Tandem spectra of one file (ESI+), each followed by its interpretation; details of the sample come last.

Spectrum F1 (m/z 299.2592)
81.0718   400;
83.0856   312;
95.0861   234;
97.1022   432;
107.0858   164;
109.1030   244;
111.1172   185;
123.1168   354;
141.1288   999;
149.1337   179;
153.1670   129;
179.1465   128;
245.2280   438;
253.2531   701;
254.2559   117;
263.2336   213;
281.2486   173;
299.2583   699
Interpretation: The ion is C18H35O3+. Estimated probability 1.00. tR 366 s.
Peak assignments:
- 83.0856 C6H11+
- 95.0861 C7H11+
- 97.1022 C7H13+
- 107.0858 C8H11+
- 111.1172 C8H15+
- 123.1168 C9H15+
- 141.1288 C9H17O+
- 149.1337 C11H17+
- 245.2280 C18H29+
- 253.2531 C17H33O+
- 281.2486 C18H33O2+
- 299.2583 C18H35O3+ precursor

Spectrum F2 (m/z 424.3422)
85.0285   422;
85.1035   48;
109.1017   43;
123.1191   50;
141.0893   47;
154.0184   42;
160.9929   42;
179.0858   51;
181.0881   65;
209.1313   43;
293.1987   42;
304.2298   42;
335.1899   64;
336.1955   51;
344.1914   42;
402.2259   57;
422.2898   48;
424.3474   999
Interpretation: acylcarnitine; CAR 18:2; C25H45NO4; [M+H]+. tR 311 s.
Peak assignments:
- 85.0285 C4H5O2+
- 109.1017 C8H13+
- 179.0858 C14H11+
- 424.3474 C25H46NO4+ precursor

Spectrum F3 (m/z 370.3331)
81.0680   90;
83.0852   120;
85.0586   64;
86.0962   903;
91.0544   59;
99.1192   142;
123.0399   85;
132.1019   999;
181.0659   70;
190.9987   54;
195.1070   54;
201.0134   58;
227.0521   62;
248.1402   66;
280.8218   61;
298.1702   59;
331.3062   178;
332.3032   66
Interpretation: The ion is C22H44NO3+. Estimated probability 1.00. tR 427 s.
Peak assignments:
- 83.0852 C6H11+
- 86.0962 C5H12N+
- 91.0544 C7H7+
- 132.1019 C6H14NO2+

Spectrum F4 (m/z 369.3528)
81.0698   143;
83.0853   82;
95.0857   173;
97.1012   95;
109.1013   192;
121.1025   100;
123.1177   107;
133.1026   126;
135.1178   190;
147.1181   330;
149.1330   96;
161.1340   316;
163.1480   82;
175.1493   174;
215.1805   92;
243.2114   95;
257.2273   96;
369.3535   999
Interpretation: The ion is C27H45+. Estimated probability 1.00. tR 568 s.
Peak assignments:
- 81.0698 C6H9+
- 83.0853 C6H11+
- 95.0857 C7H11+
- 97.1012 C7H13+
- 109.1013 C8H13+
- 121.1025 C9H13+
- 123.1177 C9H15+
- 133.1026 C10H13+
- 135.1178 C10H15+
- 147.1181 C11H15+
- 149.1330 C11H17+
- 161.1340 C12H17+
- 163.1480 C12H19+
- 175.1493 C13H19+
- 215.1805 C16H23+
- 243.2114 C18H27+
- 257.2273 C19H29+
- 369.3535 C27H45+ precursor

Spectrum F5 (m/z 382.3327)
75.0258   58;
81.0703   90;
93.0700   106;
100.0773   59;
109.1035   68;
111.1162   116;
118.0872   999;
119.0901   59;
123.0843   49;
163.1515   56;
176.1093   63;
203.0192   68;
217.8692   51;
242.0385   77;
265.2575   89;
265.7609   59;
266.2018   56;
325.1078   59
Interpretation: Likely formula C23H43NO3 ([M+H]+, ion C23H44NO3+). Estimated probability 0.98. tR 424 s.
Peak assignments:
- 81.0703 C6H9+
- 93.0700 C7H9+
- 118.0872 C5H12NO2+

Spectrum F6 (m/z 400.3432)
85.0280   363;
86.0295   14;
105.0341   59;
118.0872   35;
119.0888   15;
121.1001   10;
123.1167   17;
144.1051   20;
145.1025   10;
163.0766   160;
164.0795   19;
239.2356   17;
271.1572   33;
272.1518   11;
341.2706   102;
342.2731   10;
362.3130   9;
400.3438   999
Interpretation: The ion is C23H46NO4+. Class: Fatty Acyls. Estimated probability 1.00. tR 323 s.
Peak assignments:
- 85.0280 C4H5O2+
- 105.0341 C7H5O+
- 118.0872 C5H12NO2+
- 123.1167 C9H15+
- 163.0766 C10H11O2+
- 341.2706 C20H37O4+
- 400.3438 C23H46NO4+ precursor

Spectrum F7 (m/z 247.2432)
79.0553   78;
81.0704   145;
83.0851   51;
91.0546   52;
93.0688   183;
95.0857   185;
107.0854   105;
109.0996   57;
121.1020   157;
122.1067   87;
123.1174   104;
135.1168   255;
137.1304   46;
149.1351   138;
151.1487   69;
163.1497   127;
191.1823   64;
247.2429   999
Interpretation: The ion is C18H31+. Estimated probability 1.00. tR 354 s.
Peak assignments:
- 79.0553 C6H7+
- 81.0704 C6H9+
- 83.0851 C6H11+
- 91.0546 C7H7+
- 95.0857 C7H11+
- 107.0854 C8H11+
- 121.1020 C9H13+
- 123.1174 C9H15+
- 135.1168 C10H15+
- 151.1487 C11H19+
- 163.1497 C12H19+
- 247.2429 C18H31+ precursor

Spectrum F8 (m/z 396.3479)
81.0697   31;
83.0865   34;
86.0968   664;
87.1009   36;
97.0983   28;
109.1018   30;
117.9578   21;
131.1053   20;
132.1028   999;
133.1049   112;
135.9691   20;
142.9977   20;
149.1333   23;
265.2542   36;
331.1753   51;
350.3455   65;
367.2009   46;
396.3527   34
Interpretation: Level 3: C24H45NO3 | [M+H]+ | FA 18:1 amide of leucine or isomer. tR 436 s.
Peak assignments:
- 81.0697 C6H9+
- 83.0865 C6H11+
- 86.0968 C5H12N+
- 109.1018 C8H13+
- 132.1028 C6H14NO2+
- 149.1333 C11H17+
- 265.2542 C18H33O+
- 396.3527 C24H46NO3+ precursor

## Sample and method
Organism or sample type: Homo sapiens
Instrument: maXis
Sample metadata: extract: 90% ethanol; treatment: antibiotic use: <1 month; clinical group: rotavirus vaccine responder; material: stool; cesarean delivery: Yes
Title: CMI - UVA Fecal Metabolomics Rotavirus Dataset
Tags: CMI, GNPS, Fecal, Metabolomics
